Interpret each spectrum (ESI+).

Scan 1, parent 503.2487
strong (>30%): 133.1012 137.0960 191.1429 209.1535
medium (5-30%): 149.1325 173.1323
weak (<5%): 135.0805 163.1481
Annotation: Composition C24H39O11+; not identified further. Likely class: Fatty Acyls. Confidence 1.00. Retention time: 265 s.
Annotated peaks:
  133.1012: C10H13+
  135.0805: C9H11O+
  137.0960: C9H13O+
  149.1325: C11H17+
  173.1323: C13H17+
  191.1429: C13H19O+
  209.1535: C13H21O2+

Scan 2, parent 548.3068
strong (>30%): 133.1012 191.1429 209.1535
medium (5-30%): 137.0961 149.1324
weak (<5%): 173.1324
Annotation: Composition C26H46NO11+; not identified further. Likely class: Fatty Acyls. Confidence 0.99. Retention time: 266 s.
Annotated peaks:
  133.1012: C10H13+
  137.0961: C9H13O+
  149.1324: C11H17+
  191.1429: C13H19O+
  209.1535: C13H21O2+

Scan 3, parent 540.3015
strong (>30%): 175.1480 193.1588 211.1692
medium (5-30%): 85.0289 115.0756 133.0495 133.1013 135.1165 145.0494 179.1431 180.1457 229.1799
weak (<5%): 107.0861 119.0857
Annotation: Ion C24H46NO12+, likely [M+NH4]+ of C24H42O12; structure open. Confidence 0.96. Retention time: 266 s.
Annotated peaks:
  85.0289: C4H5O2+
  107.0861: C8H11+
  115.0756: C6H11O2+
  119.0857: C9H11+
  133.0495: C5H9O4+
  133.1013: C10H13+
  135.1165: C10H15+
  145.0494: C6H9O4+
  175.1480: C13H19+
  179.1431: C12H19O+
  193.1588: C13H21O+
  211.1692: C13H23O2+
  229.1799: C13H25O3+

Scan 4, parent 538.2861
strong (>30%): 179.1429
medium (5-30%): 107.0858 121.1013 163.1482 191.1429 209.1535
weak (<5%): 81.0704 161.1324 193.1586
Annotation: Ion C24H44NO12+, likely [M+NH4]+ of C24H40O12; structure open. Confidence 0.98. Retention time: 266 s.
Annotated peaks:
  81.0704: C6H9+
  107.0858: C8H11+
  121.1013: C9H13+
  161.1324: C12H17+
  163.1482: C12H19+
  179.1429: C12H19O+
  191.1429: C13H19O+
  209.1535: C13H21O2+

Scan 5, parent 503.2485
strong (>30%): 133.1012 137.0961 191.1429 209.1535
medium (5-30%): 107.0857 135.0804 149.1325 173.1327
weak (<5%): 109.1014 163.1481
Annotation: Composition C24H39O11+; not identified further. Likely class: Fatty Acyls. Confidence 1.00. Retention time: 266 s.
Annotated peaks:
  107.0857: C8H11+
  133.1012: C10H13+
  135.0804: C9H11O+
  137.0961: C9H13O+
  149.1325: C11H17+
  173.1327: C13H17+
  191.1429: C13H19O+
  209.1535: C13H21O2+

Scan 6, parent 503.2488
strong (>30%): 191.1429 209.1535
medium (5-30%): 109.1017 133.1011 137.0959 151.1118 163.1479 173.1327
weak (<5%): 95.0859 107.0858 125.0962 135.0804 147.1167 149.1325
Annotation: Composition C24H39O11+; not identified further. Likely class: Fatty Acyls. Confidence 0.99. Retention time: 268 s.
Annotated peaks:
  95.0859: C7H11+
  107.0858: C8H11+
  109.1017: C8H13+
  133.1011: C10H13+
  137.0959: C9H13O+
  149.1325: C11H17+
  151.1118: C10H15O+
  163.1479: C12H19+
  173.1327: C13H17+
  191.1429: C13H19O+
  209.1535: C13H21O2+

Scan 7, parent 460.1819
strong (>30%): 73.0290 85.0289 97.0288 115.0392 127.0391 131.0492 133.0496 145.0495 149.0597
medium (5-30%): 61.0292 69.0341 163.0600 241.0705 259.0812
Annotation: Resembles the [M+NH4]+ spectrum of 2-(4-Methoxyphenyl)ethyl 6-O-alpha-L-arabinopyranosyl-beta-D-glucopyranoside (COc1ccc(CCOC2OC(COC3OCC(O)C(O)C3O)C(O)C(O)C2O)cc1, m/z 464.2126); the precursor differs by -H4. Likely C20H26O11, observed as [M+NH4]+. The formula is firmer than the structure. Retention time: 268 s.
Annotated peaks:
  61.0292: C2H5O2+
  69.0341: C4H5O+
  73.0290: C3H5O2+
  85.0289: C4H5O2+
  97.0288: C5H5O2+
  115.0392: C5H7O3+
  127.0391: C6H7O3+
  131.0492: C9H7O+
  133.0496: C5H9O4+
  145.0495: C6H9O4+
  149.0597: C9H9O2+
  163.0600: C6H11O5+
  241.0705: C11H13O6+
  259.0812: C11H15O7+

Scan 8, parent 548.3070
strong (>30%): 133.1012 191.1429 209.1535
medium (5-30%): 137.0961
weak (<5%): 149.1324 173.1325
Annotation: Ion C26H46NO11+, likely [M+NH4]+ of C26H42O11; structure open. Likely class: Fatty Acyls. Confidence 0.99. Retention time: 270 s.
Annotated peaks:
  133.1012: C10H13+
  137.0961: C9H13O+
  149.1324: C11H17+
  191.1429: C13H19O+
  209.1535: C13H21O2+

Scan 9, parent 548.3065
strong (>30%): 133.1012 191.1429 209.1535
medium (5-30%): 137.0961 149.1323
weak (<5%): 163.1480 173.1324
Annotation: Ion C26H46NO11+, likely [M+NH4]+ of C26H42O11; structure open. Likely class: Fatty Acyls. Confidence 0.99. Retention time: 271 s.
Annotated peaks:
  133.1012: C10H13+
  137.0961: C9H13O+
  149.1323: C11H17+
  191.1429: C13H19O+
  209.1535: C13H21O2+

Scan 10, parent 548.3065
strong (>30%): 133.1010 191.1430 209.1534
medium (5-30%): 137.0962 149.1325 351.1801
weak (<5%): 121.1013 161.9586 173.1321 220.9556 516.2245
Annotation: Ion C26H46NO11+, likely [M+NH4]+ of C26H42O11; structure open. Likely class: Fatty Acyls. Confidence 0.98. Retention time: 273 s.
Annotated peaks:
  121.1013: C9H13+
  133.1010: C10H13+
  137.0962: C9H13O+
  149.1325: C11H17+
  173.1321: C13H17+
  191.1430: C13H19O+
  209.1534: C13H21O2+

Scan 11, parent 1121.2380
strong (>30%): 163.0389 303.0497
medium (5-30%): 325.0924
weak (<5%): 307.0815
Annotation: No confident match or formula. Retention time: 273 s.

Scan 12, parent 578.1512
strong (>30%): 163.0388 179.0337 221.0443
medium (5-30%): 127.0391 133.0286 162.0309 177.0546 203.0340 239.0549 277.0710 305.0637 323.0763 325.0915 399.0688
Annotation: Ion C26H28NO14+, likely [M+NH4]+ of C26H24O14; structure open. Confidence 0.99. Retention time: 275 s.
Annotated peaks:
  127.0391: C6H7O3+
  133.0286: C8H5O2+
  162.0309: C9H6O3+•
  163.0388: C9H7O3+
  177.0546: C10H9O3+
  179.0337: C9H7O4+
  203.0340: C11H7O4+
  221.0443: C11H9O5+
  239.0549: C11H11O6+
  277.0710: C14H13O6+
  323.0763: C15H15O8+
  325.0915: C15H17O8+

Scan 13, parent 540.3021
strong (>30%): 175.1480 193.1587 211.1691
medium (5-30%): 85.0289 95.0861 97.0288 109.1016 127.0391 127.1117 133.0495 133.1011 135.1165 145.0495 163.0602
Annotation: Ion C24H46NO12+, likely [M+NH4]+ of C24H42O12; structure open. Confidence 0.97. Retention time: 275 s.
Annotated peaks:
  85.0289: C4H5O2+
  95.0861: C7H11+
  97.0288: C5H5O2+
  109.1016: C8H13+
  127.0391: C6H7O3+
  127.1117: C8H15O+
  133.0495: C5H9O4+
  133.1011: C10H13+
  135.1165: C10H15+
  145.0495: C6H9O4+
  163.0602: C6H11O5+
  175.1480: C13H19+
  193.1587: C13H21O+
  211.1691: C13H23O2+

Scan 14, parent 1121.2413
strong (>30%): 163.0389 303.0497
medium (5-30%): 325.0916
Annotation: Unassigned. Retention time: 277 s.

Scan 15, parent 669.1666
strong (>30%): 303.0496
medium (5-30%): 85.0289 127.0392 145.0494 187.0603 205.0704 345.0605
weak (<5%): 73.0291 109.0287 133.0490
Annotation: Level 3: related to the [M+H]+ ion of a known compound, O=c1c(OC2OC(CO)C(OC3OC(CO)C(O)C(O)C3O)C(O)C2O)c(-c2ccc(O)c(O)c2)oc2cc(O)cc(O)c12, with +C2H2O (+42.0106 Da). Likely C29H32O18, observed as [M+H]+. The scaffold is a hypothesis. Retention time: 277 s.
Annotated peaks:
  73.0291: C3H5O2+
  85.0289: C4H5O2+
  109.0287: C6H5O2+
  127.0392: C6H7O3+
  133.0490: C5H9O4+
  145.0494: C6H9O4+
  187.0603: C8H11O5+
  205.0704: C8H13O6+
  303.0496: C15H11O7+
  345.0605: C17H13O8+

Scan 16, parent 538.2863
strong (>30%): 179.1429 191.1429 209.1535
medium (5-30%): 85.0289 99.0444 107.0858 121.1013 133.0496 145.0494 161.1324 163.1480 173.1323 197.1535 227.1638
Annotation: Ion C24H44NO12+, likely [M+NH4]+ of C24H40O12; structure open. Confidence 0.95. Retention time: 280 s.
Annotated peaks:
  85.0289: C4H5O2+
  99.0444: C5H7O2+
  107.0858: C8H11+
  121.1013: C9H13+
  133.0496: C5H9O4+
  145.0494: C6H9O4+
  161.1324: C12H17+
  163.1480: C12H19+
  173.1323: C13H17+
  179.1429: C12H19O+
  191.1429: C13H19O+
  197.1535: C12H21O2+
  209.1535: C13H21O2+
  227.1638: C13H23O3+

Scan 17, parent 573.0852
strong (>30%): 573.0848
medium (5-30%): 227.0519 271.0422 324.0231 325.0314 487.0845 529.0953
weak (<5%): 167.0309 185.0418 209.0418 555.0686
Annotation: Level 3: C24H22O15 | [M+Na]+ | Quercetin 3-O-malonylglucoside or isomer | O=C(O)CC(=O)OCC1OC(Oc2c(-c3ccc(O)c(O)c3)oc3cc(O)cc(O)c3c2=O)C(O)C(O)C1O. (Phenylpropanoids and polyketides > Flavonoids). Retention time: 281 s.
Annotated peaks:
  167.0309: C6H8NaO4+
  185.0418: C6H10NaO5+
  227.0519: C8H12NaO6+
  271.0422: C9H12NaO8+
  324.0231: C15H9NaO7+•
  325.0314: C15H10NaO7+
  487.0845: C21H20NaO12+ (loss of C3H2O3)
  529.0953: C23H22NaO13+ (loss of CO2)
  573.0848: precursor

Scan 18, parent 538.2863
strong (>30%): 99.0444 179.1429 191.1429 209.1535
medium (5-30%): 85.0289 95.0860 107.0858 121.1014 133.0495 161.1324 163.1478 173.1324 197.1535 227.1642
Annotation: Ion C24H44NO12+, likely [M+NH4]+ of C24H40O12; structure open. Confidence 0.95. Retention time: 281 s.
Annotated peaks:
  85.0289: C4H5O2+
  95.0860: C7H11+
  99.0444: C5H7O2+
  107.0858: C8H11+
  121.1014: C9H13+
  133.0495: C5H9O4+
  161.1324: C12H17+
  163.1478: C12H19+
  173.1324: C13H17+
  179.1429: C12H19O+
  191.1429: C13H19O+
  197.1535: C12H21O2+
  209.1535: C13H21O2+
  227.1642: C13H23O3+

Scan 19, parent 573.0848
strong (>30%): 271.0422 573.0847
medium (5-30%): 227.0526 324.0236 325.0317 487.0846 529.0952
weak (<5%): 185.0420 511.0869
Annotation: [M+Na]+ of C24H22O15. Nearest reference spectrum Quercetin 3-O-malonylglucoside, O=C(O)CC(=O)OCC1OC(Oc2c(-c3ccc(O)c(O)c3)oc3cc(O)cc(O)c3c2=O)C(O)C(O)C1O; the fit is partial, so an isomer is as likely. Retention time: 283 s.
Annotated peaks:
  185.0420: C6H10NaO5+
  227.0526: C8H12NaO6+
  271.0422: C9H12NaO8+
  324.0236: C15H9NaO7+•
  325.0317: C15H10NaO7+
  487.0846: C21H20NaO12+ (loss of C3H2O3)
  529.0952: C23H22NaO13+ (loss of CO2)
  573.0847: precursor

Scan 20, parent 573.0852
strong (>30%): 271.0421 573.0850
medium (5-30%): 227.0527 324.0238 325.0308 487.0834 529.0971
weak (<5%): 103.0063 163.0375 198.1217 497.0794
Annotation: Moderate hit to Quercetin 3-O-malonylglucoside, O=C(O)CC(=O)OCC1OC(Oc2c(-c3ccc(O)c(O)c3)oc3cc(O)cc(O)c3c2=O)C(O)C(O)C1O; C24H22O15 as [M+Na]+. The formula is firmer than the structure. Retention time: 285 s.
Annotated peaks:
  227.0527: C8H12NaO6+
  271.0421: C9H12NaO8+
  324.0238: C15H9NaO7+•
  325.0308: C15H10NaO7+
  487.0834: C21H20NaO12+ (loss of C3H2O3)
  529.0971: C23H22NaO13+ (loss of CO2)
  573.0850: precursor

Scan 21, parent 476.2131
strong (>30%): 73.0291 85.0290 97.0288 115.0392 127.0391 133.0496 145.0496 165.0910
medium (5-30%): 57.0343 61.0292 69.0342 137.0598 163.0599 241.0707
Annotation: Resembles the [M+NH4]+ spectrum of Phenylethyl primeveroside (OC1COC(OCC2OC(OCCc3ccccc3)C(O)C(O)C2O)C(O)C1O, m/z 434.2021); the precursor differs by +C2H2O. Ion C21H34NO11+, neutral C21H30O11. The formula is firmer than the structure. Retention time: 285 s.
Annotated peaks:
  57.0343: C3H5O+
  61.0292: C2H5O2+
  69.0342: C4H5O+
  73.0291: C3H5O2+
  85.0290: C4H5O2+
  97.0288: C5H5O2+
  115.0392: C5H7O3+
  127.0391: C6H7O3+
  133.0496: C5H9O4+
  145.0496: C6H9O4+
  163.0599: C6H11O5+
  165.0910: C10H13O2+
  241.0707: C11H13O6+

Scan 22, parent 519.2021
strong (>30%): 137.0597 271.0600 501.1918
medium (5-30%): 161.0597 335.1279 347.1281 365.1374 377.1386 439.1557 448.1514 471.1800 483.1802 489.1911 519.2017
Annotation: Composition C30H31O8+; not identified further. Confidence 0.93. Retention time: 286 s.
Annotated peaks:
  137.0597: C8H9O2+
  161.0597: C10H9O2+
  271.0600: C15H11O5+
  335.1279: C21H19O4+ (loss of C9H12O4)
  347.1281: C22H19O4+ (loss of C8H12O4)
  365.1374: C22H21O5+ (loss of C8H10O3)
  377.1386: C23H21O5+ (loss of C7H10O3)
  439.1557: C28H23O5+ (loss of C2H8O3)
  448.1514: C26H24O7+•
  471.1800: C29H27O6+ (loss of CH4O2)
  483.1802: C30H27O6+ (loss of 2 H2O)
  489.1911: C29H29O7+ (loss of CH2O)
  501.1918: C30H29O7+ (loss of H2O)
  519.2017: precursor

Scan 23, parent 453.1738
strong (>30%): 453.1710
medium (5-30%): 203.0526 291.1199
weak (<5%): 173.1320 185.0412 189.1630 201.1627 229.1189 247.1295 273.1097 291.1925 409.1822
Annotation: Ion C20H30NaO10+, likely [M+Na]+ of C20H30O10; structure open. Confidence 0.97. Retention time: 287 s.
Annotated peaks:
  203.0526: C6H12NaO6+
  273.1097: C14H18NaO4+ (loss of C6H12O6)
  291.1199: C14H20NaO5+ (loss of C6H10O5)
  291.1925: C16H28NaO3+ (loss of C4H2O7)
  409.1822: C19H30NaO8+ (loss of CO2)
  453.1710: precursor

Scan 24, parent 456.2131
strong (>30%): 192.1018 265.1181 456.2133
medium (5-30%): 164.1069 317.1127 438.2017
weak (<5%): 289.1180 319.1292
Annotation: Composition C24H30N3O6+; not identified further. Confidence 0.96. Retention time: 289 s.
Annotated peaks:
  164.1069: C10H14NO+
  192.1018: C11H14NO2+
  265.1181: C13H17N2O4+ (loss of C11H13NO2)
  289.1180: C15H17N2O4+ (loss of C9H13NO2)
  317.1127: C16H17N2O5+ (loss of C8H13NO)
  319.1292: C16H19N2O5+ (loss of C8H11NO)
  438.2017: C24H28N3O5+ (loss of H2O)
  456.2133: precursor

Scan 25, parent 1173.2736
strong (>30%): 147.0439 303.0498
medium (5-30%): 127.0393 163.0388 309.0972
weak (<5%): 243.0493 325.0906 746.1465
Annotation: Unknown. Retention time: 291 s.

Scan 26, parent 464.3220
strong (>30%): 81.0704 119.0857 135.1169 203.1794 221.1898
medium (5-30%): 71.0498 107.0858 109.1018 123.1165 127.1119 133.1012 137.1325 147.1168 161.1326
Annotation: Ion C23H46NO8+, likely [M+NH4]+ of C23H42O8; structure open. Confidence 0.97. Retention time: 292 s.
Annotated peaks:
  71.0498: C4H7O+
  81.0704: C6H9+
  107.0858: C8H11+
  109.1018: C8H13+
  119.0857: C9H11+
  123.1165: C9H15+
  127.1119: C8H15O+
  133.1012: C10H13+
  135.1169: C10H15+
  137.1325: C10H17+
  147.1168: C11H15+
  161.1326: C12H17+
  203.1794: C15H23+
  221.1898: C15H25O+

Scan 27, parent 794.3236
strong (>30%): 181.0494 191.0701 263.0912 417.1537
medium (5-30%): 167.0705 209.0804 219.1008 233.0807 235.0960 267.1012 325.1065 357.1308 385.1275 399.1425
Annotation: Ion C38H52NO17+, likely [M+NH4]+ of C38H48O17; structure open. Likely class: Lignan glycosides. Confidence 0.94. Retention time: 296 s.
Annotated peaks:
  167.0705: C9H11O3+
  181.0494: C9H9O4+
  191.0701: C11H11O3+
  209.0804: C11H13O4+
  219.1008: C13H15O3+
  233.0807: C13H13O4+
  235.0960: C13H15O4+
  263.0912: C14H15O5+
  267.1012: C17H15O3+
  325.1065: C19H17O5+
  385.1275: C21H21O7+
  399.1425: C22H23O7+
  417.1537: C22H25O8+

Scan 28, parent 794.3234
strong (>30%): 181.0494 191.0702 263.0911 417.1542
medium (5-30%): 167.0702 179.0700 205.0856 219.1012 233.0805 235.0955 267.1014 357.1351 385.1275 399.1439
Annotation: Ion C38H52NO17+, likely [M+NH4]+ of C38H48O17; structure open. Likely class: Lignan glycosides. Confidence 0.94. Retention time: 297 s.
Annotated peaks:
  167.0702: C9H11O3+
  179.0700: C10H11O3+
  181.0494: C9H9O4+
  191.0702: C11H11O3+
  205.0856: C12H13O3+
  219.1012: C13H15O3+
  233.0805: C13H13O4+
  263.0911: C14H15O5+
  267.1014: C17H15O3+
  357.1351: C20H21O6+
  385.1275: C21H21O7+
  399.1439: C22H23O7+
  417.1542: C22H25O8+

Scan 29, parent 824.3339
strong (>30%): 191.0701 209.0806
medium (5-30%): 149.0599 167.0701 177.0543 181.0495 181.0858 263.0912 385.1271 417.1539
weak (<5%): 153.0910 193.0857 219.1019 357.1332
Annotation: Ion C39H54NO18+, likely [M+NH4]+ of C39H50O18; structure open. Likely class: Lignan glycosides. Confidence 0.98. Retention time: 297 s.
Annotated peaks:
  149.0599: C9H9O2+
  153.0910: C9H13O2+
  167.0701: C9H11O3+
  177.0543: C10H9O3+
  181.0495: C9H9O4+
  181.0858: C10H13O3+
  191.0701: C11H11O3+
  193.0857: C11H13O3+
  209.0806: C11H13O4+
  219.1019: C13H15O3+
  263.0912: C14H15O5+
  357.1332: C20H21O6+
  385.1271: C21H21O7+
  417.1539: C22H25O8+
Chance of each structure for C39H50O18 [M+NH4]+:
  COc1cc(C2OCC3C(c4cc(OC)c(OC(CO)C(O)c5cc(OC)c(OC6OC(CO)C(O)C(O)C6O)c(OC)c5)c(OC)c4)OCC23)cc(OC)c1O 9%
  COc1cc(C(O)C(CO)Oc2c(OC)cc(C3OCC4C(c5cc(OC)c(OC6OC(CO)C(O)C(O)C6O)c(OC)c5)OCC34)cc2OC)cc(OC)c1O 7%
  not listed 84%

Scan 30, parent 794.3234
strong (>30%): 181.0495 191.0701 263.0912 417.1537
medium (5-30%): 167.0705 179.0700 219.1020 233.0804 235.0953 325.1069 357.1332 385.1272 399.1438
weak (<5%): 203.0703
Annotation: Ion C38H52NO17+, likely [M+NH4]+ of C38H48O17; structure open. Likely class: Lignan glycosides. Confidence 0.94. Retention time: 298 s.
Annotated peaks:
  167.0705: C9H11O3+
  179.0700: C10H11O3+
  181.0495: C9H9O4+
  191.0701: C11H11O3+
  203.0703: C12H11O3+
  219.1020: C13H15O3+
  233.0804: C13H13O4+
  263.0912: C14H15O5+
  325.1069: C19H17O5+
  357.1332: C20H21O6+
  385.1272: C21H21O7+
  399.1438: C22H23O7+
  417.1537: C22H25O8+

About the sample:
Organism: Sanguisorba minor
MS platform: Orbitrap Fusion
Material: leaf
Setting: botanical garden, adult live plants
Data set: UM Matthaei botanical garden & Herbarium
Tags: Plant peptides
